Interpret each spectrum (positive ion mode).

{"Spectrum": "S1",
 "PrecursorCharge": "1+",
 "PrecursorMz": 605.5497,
 "ions": [[605.549, 100, "precursor"], [95.085, 62, "C7H11+"], [109.101, 42, "C8H13+"], [97.101, 34, "C7H13+"], [121.101, 27, "C9H13+"], [135.116, 24, "C10H15+"], [265.252, 23, "C18H33O+"], [123.116, 19, "C9H15+"], [111.117, 18, "C8H15+"], [149.132, 11, "C11H17+"], [247.241, 10, "C18H31+"], [137.132, 8, "C10H17+"], [267.268, 8, "C18H35O+"], [93.070, 8, "C7H9+"], [107.086, 6, "C8H11+"], [151.148, 6, "C11H19+"], [163.148, 4, "C12H19+"], [153.127, 4, "C10H17O+"], [165.163, 3, "C12H21+"], [125.132, 3, "C9H17+"], [139.111, 2], [249.258, 2]]}
Result: Likely formula C39H74O5 ([M+H-H2O]+, ion C39H73O4+). Class: Glycerolipids. RT 2.9 min.

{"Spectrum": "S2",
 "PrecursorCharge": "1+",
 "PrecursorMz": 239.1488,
 "ions": [[133.086, 100, "C6H13O3+ (loss of C4H10O3)"], [239.149, 11, "precursor"], [177.112, 9, "C8H17O4+ (loss of C2H6O2)"], [151.096, 7, "C6H15O4+ (loss of C4H8O2)"], [195.122, 6, "C8H19O5+ (loss of C2H4O)"]]}
Result: pentaethylene glycol, OCCOCCOCCOCCOCCO or a close isomer (C10H22O6, [M+H]+). Class: Organooxygen compounds. RT 2.9 min.
Candidates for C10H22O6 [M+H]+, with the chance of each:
- 0.46 pentaethylene glycol, OCCOCCOCCOCCOCCO
- 0.54 other

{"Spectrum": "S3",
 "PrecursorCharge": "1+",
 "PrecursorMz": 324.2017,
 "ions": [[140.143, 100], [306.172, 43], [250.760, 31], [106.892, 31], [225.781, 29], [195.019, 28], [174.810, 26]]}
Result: No confident match or formula. RT 4.5 min.

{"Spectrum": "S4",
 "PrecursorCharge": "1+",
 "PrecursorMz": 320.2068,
 "ions": [[113.060, 100, "C6H9O2+"], [127.075, 35, "C7H11O2+ (loss of C8H19NO4)"], [97.065, 31, "C6H9O+"], [101.059, 21, "C5H9O2+"], [99.044, 19, "C5H7O2+"], [123.080, 14, "C8H11O+ (loss of C7H19NO5)"], [99.081, 14, "C6H11O+"], [125.095, 11, "C8H13O+ (loss of C7H17NO5)"], [167.104, 11], [141.090, 10, "C8H13O2+ (loss of C7H17NO4)"], [139.075, 9, "C8H11O2+ (loss of C7H19NO4)"], [115.074, 9, "C6H11O2+"], [185.120, 7], [131.071, 7, "C6H11O3+ (loss of C9H19NO3)"], [280.885, 6], [170.866, 6], [266.864, 6], [184.859, 5], [107.084, 5], [184.869, 5], [107.080, 5]]}
Result: Likely formula C15H26O6 ([M+NH4]+, ion C15H30NO6+). RT 4.7 min.
Candidates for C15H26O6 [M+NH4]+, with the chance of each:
- 0.21 CC1(C)OCC(C2OC(C)(C)OC2C2COC(C)(C)O2)O1
- 0.79 other

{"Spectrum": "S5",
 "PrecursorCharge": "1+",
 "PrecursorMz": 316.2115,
 "ions": [[316.211, 100, "precursor"], [102.091, 67, "C5H12NO+"], [123.117, 17, "C9H15+ (loss of C7H15NO5)"], [128.107, 3, "C7H14NO+ (loss of C9H16O4)"], [184.169, 3, "C11H22NO+ (loss of C5H8O4)"], [115.039, 3]]}
Result: Likely formula C16H29NO5 ([M+H]+, ion C16H30NO5+). Class: Fatty Acyls. RT 4.9 min.
Candidates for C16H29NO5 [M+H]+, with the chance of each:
- 0.11 COC(=O)CCC(=O)OCCN1C(C)(C)CC(O)CC1(C)C
- 0.03 CC1(C)CC(OC(=O)CCCC(=O)O)CC(C)(C)N1CCO (in silico)
- 0.03 COC(=O)CCC(=O)OC1CC(C)(C)N(CCO)C(C)(C)C1 (in silico)
- 0.83 other

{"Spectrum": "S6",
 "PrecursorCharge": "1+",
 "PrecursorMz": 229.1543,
 "ions": [[229.155, 100, "precursor"], [155.070, 21, "C8H11O3+ (loss of C3H10N2)"], [123.117, 17, "C9H15+ (loss of C2H6N2O3)"], [96.081, 11, "C6H10N+ (loss of C5H11NO3)"], [127.039, 6, "C6H7O3+ (loss of C5H14N2)"], [112.076, 5, "C6H10NO+ (loss of C5H11NO2)"], [201.160, 5, "C10H21N2O2+ (loss of CO)"], [169.133, 3, "C9H17N2O+ (loss of C2H4O2)"], [168.138, 3, "C10H18NO+ (loss of CH3NO2)"], [193.122, 2], [138.128, 2, "C9H16N+ (loss of C2H5NO3)"], [196.133, 2], [211.144, 1, "C11H19N2O2+ (loss of H2O)"], [212.200, 1], [211.098, 1], [109.101, 1, "C8H13+ (loss of C3H8N2O3)"], [140.070, 1, "C7H10NO2+ (loss of C4H11NO)"], [201.126, 1], [183.065, 1], [102.055, 1, "C4H8NO2+ (loss of C7H13NO)"], [187.111, 1], [140.143, 1, "C9H18N+ (loss of C2H3NO3)"]]}
Result: Composition C11H21N2O3+; not identified further. RT 5.1 min.

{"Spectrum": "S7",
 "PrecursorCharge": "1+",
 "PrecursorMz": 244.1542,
 "ions": [[144.102, 100, "C7H14NO2+ (loss of C5H8O2)"], [209.116, 57, "C12H17O3+ (loss of H2O + NH3)"], [167.106, 54, "C10H15O2+ (loss of C2H7NO2)"], [227.128, 48, "C12H19O4+ (loss of NH3)"], [104.071, 27, "C4H10NO2+ (loss of C8H12O2)"], [121.101, 24, "C9H13+ (loss of C3H9NO4)"], [123.080, 23, "C8H11O+ (loss of C4H11NO3)"], [139.131, 20], [227.182, 19], [181.122, 19, "C11H17O2+ (loss of CH5NO2)"], [149.095, 17, "C10H13O+ (loss of C2H9NO3)"], [184.153, 15], [113.060, 14, "C6H9O2+ (loss of C6H13NO2)"], [123.117, 14, "C9H15+ (loss of C3H7NO4)"], [191.107, 13, "C12H15O2+ (loss of 2 H2O + NH3)"], [124.120, 13], [111.081, 11, "C7H11O+ (loss of C5H11NO3)"], [99.044, 11, "C5H7O2+ (loss of C7H15NO2)"], [139.112, 9, "C9H15O+ (loss of C3H7NO3)"], [226.181, 8], [112.076, 7, "C6H10NO+ (loss of C6H12O3)"], [113.079, 7]]}
Result: Composition C12H22NO4+; not identified further. RT 5.2 min.

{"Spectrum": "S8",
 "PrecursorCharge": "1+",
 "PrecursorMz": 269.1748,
 "ions": [[165.163, 100, "C12H21+ (loss of C3H4O4)"], [123.117, 85, "C9H15+ (loss of C6H10O4)"], [109.101, 77, "C8H13+ (loss of C7H12O4)"], [209.153, 75, "C13H21O2+ (loss of C2H4O2)"], [163.148, 69, "C12H19+ (loss of C3H6O4)"], [153.091, 54, "C9H13O2+ (loss of C6H12O2)"], [95.085, 51, "C7H11+ (loss of C8H14O4)"], [139.075, 38, "C8H11O2+ (loss of C7H14O2)"], [233.153, 35, "C15H21O2+ (loss of 2 H2O)"], [251.164, 35, "C15H23O3+ (loss of H2O)"], [205.158, 34, "C14H21O+ (loss of CH2O2 + H2O)"], [105.033, 30, "C7H5O+ (loss of C8H20O3)"], [137.096, 28, "C9H13O+ (loss of C6H12O3)"], [135.080, 28, "C9H11O+ (loss of C6H14O3)"], [181.086, 26, "C10H13O3+ (loss of C5H12O)"], [107.085, 25, "C8H11+ (loss of C7H14O4)"], [151.148, 24, "C11H19+ (loss of C4H6O4)"], [180.101, 23], [121.101, 23, "C9H13+ (loss of C6H12O4)"], [181.158, 20, "C12H21O+ (loss of C3H4O3)"], [123.080, 20, "C8H11O+ (loss of C7H14O3)"], [191.143, 19, "C13H19O+ (loss of C2H6O3)"]]}
Result: Composition C15H25O4+; not identified further. RT 5.6 min.

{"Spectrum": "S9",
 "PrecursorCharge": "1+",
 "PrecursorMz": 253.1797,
 "ions": [[195.101, 100, "C11H15O3+ (loss of C4H10)"], [125.096, 82, "C8H13O+ (loss of C7H12O2)"], [235.132, 78], [137.096, 78, "C9H13O+ (loss of C6H12O2)"], [123.080, 78, "C8H11O+ (loss of C7H14O2)"], [109.101, 73, "C8H13+ (loss of C7H12O3)"], [177.127, 66, "C12H17O+ (loss of C3H8O2)"], [121.101, 61, "C9H13+ (loss of C6H12O3)"], [107.085, 56, "C8H11+ (loss of C7H14O3)"], [113.059, 56, "C6H9O2+ (loss of C9H16O)"], [235.168, 55, "C15H23O2+ (loss of H2O)"], [149.132, 55, "C11H17+ (loss of C4H8O3)"], [105.033, 51, "C7H5O+ (loss of C8H20O2)"], [135.080, 47, "C9H11O+ (loss of C6H14O2)"], [189.127, 47, "C13H17O+ (loss of C2H8O2)"], [193.158, 44, "C13H21O+ (loss of C2H4O2)"], [193.122, 43, "C12H17O2+ (loss of C3H8O)"], [119.085, 43, "C9H11+ (loss of C6H14O3)"], [207.137, 43, "C13H19O2+ (loss of C2H6O)"], [139.075, 40, "C8H11O2+ (loss of C7H14O)"], [140.107, 38], [175.111, 36, "C12H15O+ (loss of C3H10O2)"]]}
Result: Likely formula C15H24O3 ([M+H]+, ion C15H25O3+). RT 5.7 min.
Candidates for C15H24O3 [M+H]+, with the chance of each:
- 0.13 tricinonoic acid, C=C(C=CC(CCC(C)=O)C(C)C)CCC(=O)O
- 0.04 7-methylidene-10-oxo-4-propan-2-ylundec-5-enoic acid, C=C(C=CC(CCC(=O)O)C(C)C)CCC(C)=O
- 0.83 other

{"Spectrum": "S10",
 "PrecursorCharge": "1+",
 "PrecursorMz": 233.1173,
 "ions": [[233.117, 100, "precursor"], [215.106, 67, "C14H15O2+ (loss of H2O)"], [105.033, 49, "C7H5O+ (loss of C7H12O2)"], [187.112, 41, "C13H15O+ (loss of CH2O2)"], [205.122, 38, "C13H17O2+ (loss of CO)"], [149.060, 29, "C9H9O2+ (loss of C5H8O)"], [191.107, 21, "C12H15O2+ (loss of C2H2O)"], [111.044, 20, "C6H7O2+ (loss of C8H10O)"], [135.080, 19, "C9H11O+ (loss of C5H6O2)"], [197.096, 12, "C14H13O+ (loss of 2 H2O)"], [137.060, 9, "C8H9O2+ (loss of C6H8O)"], [177.091, 8, "C11H13O2+ (loss of C3H4O)"], [159.080, 7, "C11H11O+ (loss of C3H6O2)"], [95.049, 7, "C6H7O+ (loss of C8H10O2)"], [205.086, 7, "C12H13O3+ (loss of C2H4)"], [163.075, 4, "C10H11O2+ (loss of C4H6O)"], [109.065, 4, "C7H9O+ (loss of C7H8O2)"], [173.096, 4, "C12H13O+ (loss of C2H4O2)"], [175.075, 4, "C11H11O2+ (loss of C3H6O)"], [161.096, 4, "C11H13O+ (loss of C3H4O2)"], [123.080, 4, "C8H11O+ (loss of C6H6O2)"], [175.112, 3, "C12H15O+ (loss of C2H2O2)"]]}
Result: Composition C14H17O3+; not identified further. RT 5.8 min.

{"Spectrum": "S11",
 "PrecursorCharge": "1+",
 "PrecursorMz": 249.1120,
 "ions": [[149.059, 100, "C9H9O2+ (loss of C5H8O2)"], [189.091, 25, "C12H13O2+ (loss of C2H4O2)"], [121.028, 15, "C7H5O2+ (loss of C7H12O2)"], [203.106, 9, "C13H15O2+ (loss of CH2O2)"], [175.111, 8, "C12H15O+ (loss of C2H2O3)"], [249.112, 7, "precursor"], [175.075, 6, "C11H11O2+ (loss of C3H6O2)"], [221.117, 5, "C13H17O3+ (loss of CO)"], [231.101, 4, "C14H15O3+ (loss of H2O)"], [179.107, 3], [205.086, 3]]}
Result: Composition C14H17O4+; not identified further. RT 6.0 min.

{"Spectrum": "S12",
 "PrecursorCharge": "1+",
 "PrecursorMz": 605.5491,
 "ions": [[605.549, 100, "precursor"], [95.085, 38, "C7H11+"], [109.101, 29, "C8H13+"], [97.101, 22, "C7H13+"], [265.252, 21, "C18H33O+"], [135.117, 18, "C10H15+"], [123.117, 15, "C9H15+"], [121.101, 14, "C9H13+"], [111.117, 13, "C8H15+"], [267.268, 7, "C18H35O+"], [137.132, 6, "C10H17+"], [149.132, 6, "C11H17+"], [247.242, 6, "C18H31+"], [151.148, 5, "C11H19+"], [93.070, 4, "C7H9+"], [107.085, 3, "C8H11+"], [165.163, 3, "C12H21+"], [153.128, 3, "C10H17O+"], [163.148, 2, "C12H19+"], [249.258, 2, "C18H33+"], [123.042, 2], [139.111, 1]]}
Result: Composition C39H73O4+; not identified further. Class: Glycerolipids. RT 6.1 min.

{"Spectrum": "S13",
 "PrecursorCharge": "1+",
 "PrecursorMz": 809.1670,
 "ions": [[237.075, 100, "C12H13O5+"], [809.167, 91, "precursor"], [215.031, 84, "C10H8NaO4+"], [385.091, 41], [429.117, 38], [621.159, 37], [193.049, 34, "C10H9O4+"], [577.132, 18], [765.130, 7], [149.023, 4, "C8H5O3+"], [407.072, 4]]}
Result: Likely formula C40H34O17 ([M+Na]+, ion C40H34NaO17+). RT 6.2 min.
Candidates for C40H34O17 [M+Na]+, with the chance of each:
- 0.41 O=C(O)c1ccc(C(=O)OCCOC(=O)c2ccc(C(=O)OCCOC(=O)c3ccc(C(=O)OCCOC(=O)c4ccc(C(=O)OCCO)cc4)cc3)cc2)cc1
- 0.05 O=C(O)c1ccccc1C(=O)OCCOC(=O)c1ccccc1C(=O)OCCOC(=O)c1ccccc1C(=O)OCCOC(=O)c1ccccc1C(=O)OCCO (in silico)
- 0.54 other

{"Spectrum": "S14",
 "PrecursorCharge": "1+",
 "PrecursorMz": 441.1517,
 "ions": [[441.151, 100, "precursor"], [305.099, 14, "C14H18NaO6+ (loss of C8H8O2)"], [119.049, 11, "C8H7O+"], [423.140, 2, "C22H24NaO7+ (loss of H2O)"], [123.042, 1, "C5H8NaO2+"], [287.089, 1, "C14H16NaO5+ (loss of C8H10O3)"], [283.117, 1, "C14H19O6+ (loss of C8H7NaO2)"], [235.131, 1, "C12H20NaO3+"], [193.083, 1, "C9H14NaO3+"], [195.100, 1, "C9H16NaO3+"], [255.120, 1, "C11H20NaO5+ (loss of C11H6O3)"], [309.166, 1], [169.047, 1, "C6H10NaO4+"], [353.195, 1], [325.159, 1], [367.209, 1], [137.057, 1]]}
Result: Likely formula C22H26O8 ([M+Na]+, ion C22H26NaO8+). RT 6.3 min.
Candidates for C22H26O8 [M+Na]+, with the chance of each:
- 0.13 Cc1ccc(C(=O)OCC(O)C(O)C(O)C(O)COC(=O)c2ccc(C)cc2)cc1 (in silico)
- 0.03 O=C(Cc1ccccc1)OCC(O)C(O)C(O)C(O)COC(=O)Cc1ccccc1
- 0.84 other

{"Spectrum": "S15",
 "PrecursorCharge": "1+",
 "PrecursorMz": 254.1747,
 "ions": [[195.138, 100, "C12H19O2+ (loss of C2H5NO)"], [254.174, 35, "precursor"], [180.101, 19, "C10H14NO2+ (loss of C4H10O)"], [237.148, 15, "C14H21O3+ (loss of NH3)"], [193.158, 14, "C13H21O+ (loss of CH3NO2)"], [137.096, 14, "C9H13O+ (loss of C5H11NO2)"], [177.127, 12, "C12H17O+ (loss of C2H7NO2)"], [219.137, 7, "C14H19O2+ (loss of H2O + NH3)"], [236.163, 6, "C14H22NO2+ (loss of H2O)"], [135.080, 6, "C9H11O+ (loss of C5H13NO2)"], [149.132, 5, "C11H17+ (loss of C3H7NO3)"], [109.101, 4, "C8H13+ (loss of C6H11NO3)"], [151.148, 4, "C11H19+ (loss of C3H5NO3)"], [181.101, 4], [139.075, 4], [163.075, 3], [167.143, 3]]}
Result: Composition C14H24NO3+; not identified further. RT 6.7 min.

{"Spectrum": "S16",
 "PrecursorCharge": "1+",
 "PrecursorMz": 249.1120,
 "ions": [[149.059, 100, "C9H9O2+ (loss of C5H8O2)"], [175.075, 23, "C11H11O2+ (loss of C3H6O2)"], [203.106, 18, "C13H15O2+ (loss of CH2O2)"], [249.112, 17, "precursor"], [221.117, 14, "C13H17O3+ (loss of CO)"], [175.111, 11, "C12H15O+ (loss of C2H2O3)"], [189.091, 10, "C12H13O2+ (loss of C2H4O2)"], [121.028, 8, "C7H5O2+ (loss of C7H12O2)"], [99.044, 8, "C5H7O2+ (loss of C9H10O2)"], [231.101, 7, "C14H15O3+ (loss of H2O)"]]}
Result: Composition C14H17O4+; not identified further. RT 6.9 min.

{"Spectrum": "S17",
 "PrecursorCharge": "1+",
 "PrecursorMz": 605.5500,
 "ions": [[95.085, 100, "C7H11+"], [109.101, 69, "C8H13+"], [97.101, 45, "C7H13+"], [121.101, 41, "C9H13+"], [135.117, 35, "C10H15+"], [123.117, 28, "C9H15+"], [605.550, 24, "precursor"], [111.117, 23, "C8H15+"], [93.070, 16, "C7H9+"], [149.132, 15, "C11H17+"], [107.085, 15, "C8H11+"], [265.252, 14, "C18H33O+"], [137.132, 11, "C10H17+"], [247.242, 8, "C18H31+"], [163.148, 6, "C12H19+"], [151.148, 5, "C11H19+"], [165.163, 5, "C12H21+"], [153.127, 5, "C10H17O+"], [139.112, 3], [111.080, 3], [125.132, 3]]}
Result: Composition C39H73O4+; not identified further. RT 7.2 min.

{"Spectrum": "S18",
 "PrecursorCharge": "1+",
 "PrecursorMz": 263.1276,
 "ions": [[149.059, 100, "C9H9O2+ (loss of C6H10O2)"], [185.059, 19, "C12H9O2+ (loss of C3H10O2)"], [189.091, 19, "C12H13O2+ (loss of C3H6O2)"], [203.070, 13, "C12H11O3+ (loss of C3H8O)"], [217.122, 10, "C14H17O2+ (loss of CH2O2)"], [113.060, 8, "C6H9O2+ (loss of C9H10O2)"], [189.127, 8, "C13H17O+ (loss of C2H2O3)"], [245.153, 7], [201.127, 7, "C14H17O+ (loss of CH2O3)"], [235.132, 7, "C14H19O3+ (loss of CO)"], [121.028, 7, "C7H5O2+ (loss of C8H14O2)"], [177.091, 4, "C11H13O2+ (loss of C4H6O2)"], [217.158, 4], [119.049, 4], [175.111, 4], [245.117, 3]]}
Result: Composition C15H19O4+; not identified further. RT 7.4 min.

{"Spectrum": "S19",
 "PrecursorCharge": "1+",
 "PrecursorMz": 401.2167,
 "ions": [[201.112, 100, "C10H17O4+"], [129.054, 69, "C6H9O3+"], [111.044, 69, "C6H7O2+"], [183.101, 40, "C10H15O3+"], [101.060, 25, "C5H9O2+"], [147.065, 12, "C6H11O4+"], [255.159, 8, "C14H23O4+ (loss of C6H10O4)"], [119.049, 4, "C8H7O+"]]}
Result: Composition C20H33O8+; not identified further. RT 7.8 min.

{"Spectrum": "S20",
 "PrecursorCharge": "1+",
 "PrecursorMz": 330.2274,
 "ions": [[330.227, 100, "precursor"], [116.107, 99, "C6H14NO+"], [123.117, 29, "C9H15+"], [142.122, 5, "C8H16NO+ (loss of C9H16O4)"], [115.039, 4, "C5H7O3+"], [198.185, 3]]}
Result: Likely formula C17H31NO5 ([M+H]+, ion C17H32NO5+). RT 7.9 min.
Candidates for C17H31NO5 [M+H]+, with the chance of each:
- 0.09 COCCN1C(C)(C)CC(OC(=O)CCCC(=O)O)CC1(C)C (in silico)
- 0.06 COCCN1C(C)(C)CC(OC(=O)CCC(=O)OC)CC1(C)C (in silico)
- 0.85 other

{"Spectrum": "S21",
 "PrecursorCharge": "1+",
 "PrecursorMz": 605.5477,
 "ions": [[605.549, 100, "precursor"], [95.085, 54, "C7H11+"], [109.101, 37, "C8H13+"], [97.101, 33, "C7H13+"], [265.252, 24, "C18H33O+"], [121.101, 24, "C9H13+"], [123.117, 21, "C9H15+"], [135.117, 20, "C10H15+"], [111.117, 18, "C8H15+"], [247.242, 11, "C18H31+"], [149.132, 11, "C11H17+"], [137.132, 9, "C10H17+"], [267.267, 8, "C18H35O+"], [107.085, 8, "C8H11+"], [212.200, 7], [93.070, 6, "C7H9+"], [151.148, 6, "C11H19+"], [125.132, 4, "C9H17+"], [163.147, 4, "C12H19+"], [165.164, 4, "C12H21+"], [230.211, 3], [153.127, 3, "C10H17O+"]]}
Result: Likely formula C39H74O5 ([M+H-H2O]+, ion C39H73O4+). RT 8.8 min.

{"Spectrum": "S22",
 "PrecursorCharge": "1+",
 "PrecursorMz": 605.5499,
 "ions": [[95.085, 100, "C7H11+"], [109.101, 59, "C8H13+"], [97.101, 46, "C7H13+"], [121.101, 34, "C9H13+"], [135.117, 32, "C10H15+"], [123.117, 28, "C9H15+"], [111.117, 23, "C8H15+"], [605.548, 20, "precursor"], [93.070, 17, "C7H9+"], [149.132, 15, "C11H17+"], [107.085, 13, "C8H11+"], [265.251, 12, "C18H33O+"], [137.132, 9, "C10H17+"], [247.241, 7, "C18H31+"], [151.147, 6, "C11H19+"], [165.163, 5, "C12H21+"], [153.127, 4, "C10H17O+"], [163.148, 3], [125.132, 3]]}
Result: Composition C39H73O4+; not identified further. RT 9.9 min.

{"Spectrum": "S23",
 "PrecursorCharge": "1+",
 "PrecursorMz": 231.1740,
 "ions": [[231.174, 100, "precursor"], [175.111, 43, "C12H15O+ (loss of C4H8)"], [203.143, 33, "C14H19O+ (loss of C2H4)"], [135.080, 24, "C9H11O+ (loss of C7H12)"], [161.096, 18, "C11H13O+ (loss of C5H10)"], [189.127, 18, "C13H17O+ (loss of C3H6)"], [147.080, 14, "C10H11O+ (loss of C6H12)"], [203.106, 13], [109.028, 12], [109.101, 10, "C8H13+ (loss of C8H10O)"], [149.096, 9, "C10H13O+ (loss of C6H10)"], [149.059, 7], [133.064, 6, "C9H9O+ (loss of C7H14)"], [185.132, 6, "C14H17+ (loss of C2H6O)"], [175.075, 5], [109.065, 5, "C7H9O+ (loss of C9H14)"], [216.093, 4], [107.049, 3, "C7H7O+ (loss of C9H16)"], [203.072, 2], [213.126, 2], [161.132, 2, "C12H17+ (loss of C4H6O)"], [188.120, 2]]}
Result: Composition C16H23O+; not identified further. RT 10.1 min.

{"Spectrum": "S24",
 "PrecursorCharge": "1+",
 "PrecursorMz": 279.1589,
 "ions": [[279.158, 100, "precursor"], [261.148, 90, "C16H21O3+ (loss of H2O)"], [191.070, 89, "C11H11O3+ (loss of C5H12O)"], [105.033, 79, "C7H5O+ (loss of C9H18O3)"], [177.054, 64, "C10H9O3+ (loss of C6H14O)"], [149.023, 40, "C8H5O3+ (loss of C8H18O)"], [149.059, 32, "C9H9O2+ (loss of C7H14O2)"], [247.073, 28], [157.065, 26], [233.095, 22], [109.101, 22, "C8H13+ (loss of C8H10O4)"], [247.134, 21, "C15H19O3+ (loss of CH4O)"], [95.085, 15, "C7H11+ (loss of C9H12O4)"], [261.185, 14], [121.101, 13, "C9H13+ (loss of C7H10O4)"], [123.116, 13, "C9H15+ (loss of C7H8O4)"], [142.038, 13], [143.046, 13], [123.080, 12, "C8H11O+ (loss of C8H12O3)"], [233.115, 11], [159.044, 10], [137.096, 10, "C9H13O+ (loss of C7H10O3)"]]}
Result: Composition C16H23O4+; not identified further. RT 10.2 min.

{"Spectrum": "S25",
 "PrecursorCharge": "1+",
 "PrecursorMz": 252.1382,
 "ions": [[252.138, 100, "precursor"], [220.112, 47, "C16H14N+ (loss of CH4O)"], [117.070, 22, "C9H9+ (loss of C8H9NO)"]]}
Result: Composition C17H18NO+; not identified further. RT 10.5 min.

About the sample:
Organism: Homo sapiens
MS platform: LTQ Orbitrap Velos
Study design: Lipidomics of primary human airway epithelial cells infected with recombinant icMERS-CoV or mock-treated, sampled over a 0 to 48 h time course. The design compares infected with time-matched mock cells to define the host lipid response.
Sample: method: lipidomics, positive mode, LC-MS/MS, LTQ Orbitrap Velos; treatment: mock infection; extract: MPLEx chloroform/methanol, lipid phase; time: 48 h; material: primary human airway epithelial cells
Dataset: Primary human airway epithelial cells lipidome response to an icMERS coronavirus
